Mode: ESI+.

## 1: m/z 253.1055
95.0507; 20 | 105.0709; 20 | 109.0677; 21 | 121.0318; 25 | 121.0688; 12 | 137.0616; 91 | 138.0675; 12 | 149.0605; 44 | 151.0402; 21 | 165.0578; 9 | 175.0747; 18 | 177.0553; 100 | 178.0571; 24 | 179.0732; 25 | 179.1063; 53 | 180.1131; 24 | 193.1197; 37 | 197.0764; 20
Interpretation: Ion formula C13H17O5+; adduct and structure open. (p = 0.98). RT 3.6 min.
Peaks: 95.0507: C6H7O+; 105.0709: C8H9+; 137.0616: C8H9O2+; 149.0605: C9H9O2+; 151.0402: C8H7O3+; 175.0747: C11H11O2+ (loss of C2H6O3); 177.0553: C10H9O3+ (loss of C3H8O2); 179.1063: C11H15O2+ (loss of C2H2O3)

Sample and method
Source given for the study: animalia
Instrument: maXis
Preparation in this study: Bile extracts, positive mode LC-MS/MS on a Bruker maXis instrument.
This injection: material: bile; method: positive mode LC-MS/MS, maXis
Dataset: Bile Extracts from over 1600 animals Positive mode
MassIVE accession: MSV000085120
